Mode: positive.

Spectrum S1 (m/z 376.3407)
# Very strong, 60-100%
341.3033 [C21H41O3+]
# Strong, 25-60%
57.0705 69.0705 81.0703 [C6H9+] 95.0858 [C7H11+] 97.1014 [C7H13+] 109.1012 [C8H13+]
# Medium, 5-25%
71.0859 [C5H11+] 83.0859 [C6H11+] 342.3046
-> C21H42O4, [M+NH4]+: MG 18:0 or an isomer (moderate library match). Belongs to monoacylglycerol. It comes off at 12.6 min.

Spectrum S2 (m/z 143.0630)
# Very strong, 60-100%
143.0629 [C6H11N2S+ precursor]
# Strong, 25-60%
69.0452 [C3H5N2+]
# Medium, 5-25%
75.0266 [C3H7S+] 103.0225
# Weak, 0-5%
53.0127 [C2HN2+] 71.9468 85.9867
-> Ion C6H11N2S+, likely [M+H]+ of C6H10N2S; structure open. It comes off at 13.5 min.
Chance of each structure for C6H10N2S [M+H]+: 2-pyrazol-1-ylpropane-2-thiol, CC(C)(S)n1cccn1: 11%; 2-imidazol-1-ylpropane-2-thiol, CC(C)(S)n1ccnc1: 6%; 3-imidazol-1-ylpropane-1-thiol, SCCCn1ccnc1: 4%; not listed: 79%

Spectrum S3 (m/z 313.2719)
# Very strong, 60-100%
91.0544 [C7H7+]
# Strong, 25-60%
149.0227 313.2726 [C19H37O3+ precursor]
# Medium, 5-25%
57.0705 [C4H9+] 67.0547 [C5H7+] 71.0860 [C5H11+] 81.0703 [C6H9+] 85.1012 [C6H13+] 95.0857 [C7H11+] 109.1011 [C8H13+]
-> Ion formula C19H37O3+; adduct and structure open. May be an in-source fragment. It comes off at 11.6 min.

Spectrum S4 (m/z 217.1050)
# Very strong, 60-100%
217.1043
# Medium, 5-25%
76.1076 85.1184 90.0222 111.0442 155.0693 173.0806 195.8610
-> No annotation. It comes off at 13.0 min.

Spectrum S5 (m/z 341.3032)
# Very strong, 60-100%
57.0706 [C4H9+] 95.0856 [C7H11+] 341.3034 [C21H41O3+ precursor]
# Strong, 25-60%
71.0860 [C5H11+] 81.0702 [C6H9+] 97.1014 [C7H13+] 109.1012 [C8H13+]
# Medium, 5-25%
67.0547 [C5H7+] 83.0859 [C6H11+] 85.1014 [C6H13+]
-> Ion formula C21H41O3+; adduct and structure open. Likely class: Glycerolipids. It comes off at 12.4 min.

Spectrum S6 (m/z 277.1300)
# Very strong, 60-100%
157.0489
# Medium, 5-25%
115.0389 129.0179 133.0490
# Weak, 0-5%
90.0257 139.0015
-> Unassigned. It comes off at 13.1 min.

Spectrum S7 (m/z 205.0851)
# Very strong, 60-100%
149.0228 [C8H5O3+]
# Medium, 5-25%
57.0705 [C4H9+] 87.0442 [C4H7O2+]
-> Ion formula C12H13O3+; adduct and structure open. It comes off at 14.0 min.

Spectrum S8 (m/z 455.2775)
# Very strong, 60-100%
139.0385 [C7H7O3+]
# Strong, 25-60%
133.1006 [C10H13+] 135.1164 [C10H15+] 205.0850 [C12H13O3+] 271.1316 [C17H19O3+]
# Medium, 5-25%
107.0855 [C8H11+] 109.1009 [C8H13+] 121.1007 [C9H13+] 179.0693 [C10H11O3+] 259.1313
-> Ion formula C28H39O5+; adduct and structure open. It comes off at 11.4 min.

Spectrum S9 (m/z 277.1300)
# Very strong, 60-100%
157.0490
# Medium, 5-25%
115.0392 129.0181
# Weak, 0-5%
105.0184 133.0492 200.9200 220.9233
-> Unassigned. It comes off at 12.5 min.

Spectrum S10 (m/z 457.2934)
# Very strong, 60-100%
139.0385 [C7H7O3+]
# Strong, 25-60%
259.2411 [C19H31+]
# Medium, 5-25%
135.1164 [C10H15+] 149.1320 [C11H17+] 163.1476 [C12H19+] 203.1788 [C15H23+] 207.1009 [C12H15O3+] 260.2445 397.2722 [C26H37O3+]
# Weak, 0-5%
175.1478 [C13H19+]
-> Ion C28H41O5+, likely [M+H]+ of C28H40O5; structure open. Likely class: Naphthopyrans. It comes off at 11.0 min.
Chance of each structure for C28H40O5 [M+H]+: Aszonapyrone A, C=C1CCC2C(C)(CCC3C(C)(C)C(OC(C)=O)CCC32C)C1Cc1c(O)cc(C)oc1=O: 30%; Chevalone C, CC(=O)OC1CCC2(C)C(CCC3(C)C4Cc5c(oc(C)cc5=O)OC4(C)CCC32)C1(C)C: 24%; Chevalone B, CC(=O)OC1CCC2(C)C(CCC3(C)C4Cc5c(cc(C)oc5=O)OC4(C)CCC32)C1(C)C: 14%; Sartorypyrone A, C=C1CCC(OC(C)=O)C(C)(C)C1CCC(C)=CCCC(C)=CCc1c(O)cc(C)oc1=O: 8%; sartorypyrone G, C=C1CCC2C(C)(C)C(OC(C)=O)CCC2(C)C1CCC(C)=CCc1c(O)cc(C)oc1=O: 6%; not listed: 18%

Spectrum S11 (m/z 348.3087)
# Very strong, 60-100%
313.2724 [C19H37O3+]
# Strong, 25-60%
57.0705 71.0860 [C5H11+] 81.0703 [C6H9+] 83.0859 [C6H11+] 95.0857 [C7H11+] 109.1012 [C8H13+]
# Medium, 5-25%
67.0548 85.1015 [C6H13+] 123.1166 [C9H15+]
-> Tentative: MG 16:0 (C19H38O4, [M+NH4]+). Class: monoacylglycerol. It comes off at 11.4 min.

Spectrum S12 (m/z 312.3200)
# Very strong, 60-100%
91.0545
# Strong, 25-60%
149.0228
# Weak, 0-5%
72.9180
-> Unassigned. It comes off at 13.8 min.

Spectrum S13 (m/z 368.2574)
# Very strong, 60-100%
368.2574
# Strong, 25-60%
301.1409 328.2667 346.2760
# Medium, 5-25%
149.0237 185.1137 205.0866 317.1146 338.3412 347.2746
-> No annotation. It comes off at 14.1 min.

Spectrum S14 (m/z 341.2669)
# Very strong, 60-100%
259.2412 [C19H31+] 277.2516 [C19H33O+]
# Strong, 25-60%
69.0704 [C5H9+] 81.0703 [C6H9+] 95.0857 [C7H11+] 109.1013 [C8H13+] 133.1008 [C10H13+] 161.1320 [C12H17+] 245.2255 305.2462 [C20H33O2+]
-> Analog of Nephrosteranic acid (CCCCCCCCCCCC1OC(=O)C(C)C1C(=O)O); mass difference +42.0470, +C3H6. Formula C20H36O4, [M+H]+. Suggests C3H6 more (longer chain). The link is tentative. It comes off at 11.1 min.

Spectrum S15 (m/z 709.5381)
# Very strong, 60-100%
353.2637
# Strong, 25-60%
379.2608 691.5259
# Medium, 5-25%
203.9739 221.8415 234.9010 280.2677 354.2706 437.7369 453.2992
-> Not annotated. It comes off at 11.2 min.

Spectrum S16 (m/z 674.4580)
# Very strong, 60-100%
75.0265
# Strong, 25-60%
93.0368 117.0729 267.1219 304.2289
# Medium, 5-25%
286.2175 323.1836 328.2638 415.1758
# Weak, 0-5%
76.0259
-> No annotation. It comes off at 11.0 min.

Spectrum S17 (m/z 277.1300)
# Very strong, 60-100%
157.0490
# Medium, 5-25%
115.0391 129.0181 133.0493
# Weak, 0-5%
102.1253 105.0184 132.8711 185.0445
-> Unassigned. It comes off at 12.7 min.

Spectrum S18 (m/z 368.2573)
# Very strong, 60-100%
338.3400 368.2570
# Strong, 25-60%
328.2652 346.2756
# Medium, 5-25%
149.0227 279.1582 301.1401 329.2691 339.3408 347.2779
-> Unassigned. It comes off at 13.9 min.

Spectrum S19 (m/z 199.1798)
# Very strong, 60-100%
74.0969 [C4H12N+]
# Strong, 25-60%
199.1809 [C11H23N2O+ precursor]
# Medium, 5-25%
62.0568 69.0704 [C5H9+] 72.0447 [C3H6NO+] 100.0760 [C5H10NO+] 111.1172 [C8H15+] 134.9347 137.9153
-> Ion C11H23N2O+, likely [M+H]+ of C11H22N2O; structure open. Likely class: Organic carbonic acids and derivatives. It comes off at 12.8 min.
Chance of each structure for C11H22N2O [M+H]+: 3-cyclohexyl-1,1-diethylurea, CCN(CC)C(=O)NC1CCCCC1: 20%; not listed: 80%

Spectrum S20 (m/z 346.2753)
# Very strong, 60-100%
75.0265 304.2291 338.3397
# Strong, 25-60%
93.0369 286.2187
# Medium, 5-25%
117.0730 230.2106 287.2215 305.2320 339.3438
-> Unassigned. It comes off at 13.6 min.

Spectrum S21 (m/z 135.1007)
# Very strong, 60-100%
73.0653 [C4H9O+]
# Medium, 5-25%
89.0601 [C4H9O2+]
-> Ion formula C6H15O3+; adduct and structure open. Likely class: Organooxygen compounds. It comes off at 11.1 min.

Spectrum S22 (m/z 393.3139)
# Very strong, 60-100%
268.1813 [C19H24O+•]
# Strong, 25-60%
269.1867 393.3145 [C28H41O+ precursor]
# Medium, 5-25%
69.0704 [C5H9+] 109.1014 [C8H13+] 149.0231 267.1738 [C19H23O+] 353.2656
# Weak, 0-5%
83.0861 [C6H11+] 215.1432
-> Ion formula C28H41O+; adduct and structure open. Likely class: Steroids and steroid derivatives. It comes off at 11.4 min.
Chance of each structure for C28H40O [M+H]+: CC(C)C(C)C=CC(C)C1CC=C2C3=C(CCC21C)C1(C)CCC(=O)C=C1CC3 (in silico): 10%; not listed: 90%

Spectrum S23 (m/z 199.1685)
# Very strong, 60-100%
69.0704 [C5H9+] 74.0969
# Strong, 25-60%
111.1167 [C8H15+] 117.9595
# Medium, 5-25%
72.0448 83.0857 [C6H11+] 100.0758 116.9617 121.1008 [C9H13+] 158.1538
-> Ion C12H23O2+, likely [M+H]+ of C12H22O2; structure open. It comes off at 14.1 min.

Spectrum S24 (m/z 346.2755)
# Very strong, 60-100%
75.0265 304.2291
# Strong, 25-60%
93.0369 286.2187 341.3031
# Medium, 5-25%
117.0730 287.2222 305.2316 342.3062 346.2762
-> No confident match or formula. It comes off at 12.2 min.

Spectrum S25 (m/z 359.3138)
# Very strong, 60-100%
57.0705 [C4H9+] 81.0702 [C6H9+] 95.0857 [C7H11+]
# Strong, 25-60%
67.0547 [C5H7+] 69.0704 [C5H9+] 71.0860 [C5H11+] 85.1015 [C6H13+] 97.1013 [C7H13+] 109.1012 [C8H13+] 341.3033 [C21H41O3+]
-> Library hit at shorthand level: MG 18:0 | C21H42O4 | [M+H]+. Compound class: monoacylglycerol. It comes off at 12.3 min.

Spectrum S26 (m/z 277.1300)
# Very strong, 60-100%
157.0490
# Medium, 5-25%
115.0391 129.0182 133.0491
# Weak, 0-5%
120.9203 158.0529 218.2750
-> Unassigned. It comes off at 13.6 min.

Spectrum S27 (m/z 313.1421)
# Very strong, 60-100%
91.0544 [C7H7+]
# Strong, 25-60%
149.0228 [C8H5O3+]
# Weak, 0-5%
92.0578
-> [M+H]+ of C19H20O4: Benzyl butyl phthalate, CCCCOC(=O)c1ccccc1C(=O)OCc1ccccc1, or an isomer much like it. Likely class: Benzene and substituted derivatives. It comes off at 13.8 min.
Chance of each structure for C19H20O4 [M+H]+: Benzyl butyl phthalate, CCCCOC(=O)c1ccccc1C(=O)OCc1ccccc1: 48%; not listed: 52%

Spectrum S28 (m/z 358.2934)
# Very strong, 60-100%
95.0856 [C7H11+] 259.2403 277.2512 [C19H33O+] 305.2455
# Strong, 25-60%
69.0704 [C5H9+] 81.0702 [C6H9+] 109.1011 [C8H13+] 121.1009 [C9H13+] 135.1162 [C10H15+] 245.2253 [C18H29+]
-> Ion C20H40NO4+, likely [M+NH4]+ of C20H36O4; structure open. It comes off at 11.3 min.

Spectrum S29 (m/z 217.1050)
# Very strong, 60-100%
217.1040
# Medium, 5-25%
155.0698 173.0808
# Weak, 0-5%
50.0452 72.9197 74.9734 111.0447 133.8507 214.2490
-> Unassigned. It comes off at 13.3 min.

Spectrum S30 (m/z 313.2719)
# Very strong, 60-100%
91.0545 [C7H7+] 313.2725 [C19H37O3+ precursor]
# Strong, 25-60%
57.0705 [C4H9+] 71.0860 [C5H11+] 81.0703 [C6H9+] 95.0857 [C7H11+] 149.0230
# Medium, 5-25%
83.0859 [C6H11+] 85.1015 [C6H13+] 109.1011 [C8H13+]
-> Ion formula C19H37O3+; adduct and structure open. It comes off at 11.4 min.

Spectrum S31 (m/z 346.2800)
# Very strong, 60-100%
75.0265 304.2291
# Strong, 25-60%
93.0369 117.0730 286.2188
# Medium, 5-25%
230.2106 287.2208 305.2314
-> Unassigned. It comes off at 11.3 min.

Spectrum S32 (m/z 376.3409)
# Very strong, 60-100%
341.3033 [C21H41O3+]
# Strong, 25-60%
57.0706 71.0861 [C5H11+] 81.0703 [C6H9+] 95.0857 [C7H11+] 97.1013 [C7H13+] 109.1012 [C8H13+]
# Medium, 5-25%
67.0548 83.0859 [C6H11+] 123.1166 [C9H15+]
-> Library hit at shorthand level: MG 18:0 | C21H42O4 | [M+NH4]+. (monoacylglycerol). It comes off at 12.4 min.

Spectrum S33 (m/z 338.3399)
# Very strong, 60-100%
69.0704 [C5H9+] 81.0703 [C6H9+] 83.0859 [C6H11+] 95.0857 [C7H11+] 97.1013 [C7H13+] 135.1164 [C10H15+]
# Strong, 25-60%
109.1012 [C8H13+] 111.1168 [C8H15+] 114.0913 [C6H12NO+] 121.1009 [C9H13+]
-> Ion formula C22H44NO+; adduct and structure open. Likely class: Fatty Acyls. It comes off at 13.9 min.

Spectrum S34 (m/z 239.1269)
# Very strong, 60-100%
105.0335 [C7H5O+] 163.0748 [C10H11O2+]
# Strong, 25-60%
59.0498 [C3H7O+]
# Medium, 5-25%
103.0756 [C5H11O2+] 149.0231 149.0597 [C9H9O2+] 155.1493 165.9514 172.9830 208.2612
-> Ion C13H19O4+, likely [M+H]+ of C13H18O4; structure open. It comes off at 13.9 min.
Chance of each structure for C13H18O4 [M+H]+: 2-[2-(2-methoxyethoxy)ethoxy]-1-phenylethanone, COCCOCCOCC(=O)c1ccccc1: 14%; 1-(2-hydroxypropoxy)propan-2-yl benzoate, CC(O)COCC(C)OC(=O)c1ccccc1: 9%; not listed: 77%

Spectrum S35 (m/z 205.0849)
# Very strong, 60-100%
149.0228 [C8H5O3+]
# Medium, 5-25%
57.0705 [C4H9+] 87.0442 [C4H7O2+]
# Weak, 0-5%
148.0080
-> Ion formula C12H13O3+; adduct and structure open. It comes off at 11.4 min.

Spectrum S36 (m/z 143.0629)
# Very strong, 60-100%
143.0627 [C6H11N2S+ precursor]
# Strong, 25-60%
69.0451 [C3H5N2+]
# Medium, 5-25%
64.9003 75.0264 [C3H7S+] 80.0112 121.9434
-> Ion C6H11N2S+, likely [M+H]+ of C6H10N2S; structure open. It comes off at 13.6 min.

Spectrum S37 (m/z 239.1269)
# Very strong, 60-100%
105.0334 [C7H5O+] 163.0746 [C10H11O2+]
# Strong, 25-60%
59.0497 [C3H7O+]
# Medium, 5-25%
79.0029 [CH3O4+] 79.0993 90.0255 103.0757 [C5H11O2+] 149.0595 [C9H9O2+] 164.8233 207.0043
-> Ion C13H19O4+, likely [M+H]+ of C13H18O4; structure open. It comes off at 11.0 min.
Chance of each structure for C13H18O4 [M+H]+: 2-[2-(2-methoxyethoxy)ethoxy]-1-phenylethanone, COCCOCCOCC(=O)c1ccccc1: 14%; 1-(2-hydroxypropoxy)propan-2-yl benzoate, CC(O)COCC(C)OC(=O)c1ccccc1: 9%; not listed: 77%

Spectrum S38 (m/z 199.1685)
# Very strong, 60-100%
69.0703 [C5H9+] 74.0969
# Strong, 25-60%
111.1167 [C8H15+]
# Medium, 5-25%
81.0702 [C6H9+] 83.0859 [C6H11+] 100.0760 158.1539
# Weak, 0-5%
55.0548 [C4H7+] 71.0395 106.0013
-> Ion C12H23O2+, likely [M+H]+ of C12H22O2; structure open. It comes off at 13.9 min.

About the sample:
The study covers: Bacteria, Fungi
Acquired on: Q Exactive Plus
Material: building material coupon swab
Setting: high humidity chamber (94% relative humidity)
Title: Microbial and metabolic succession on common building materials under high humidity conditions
Tags: metabolomics, built environment
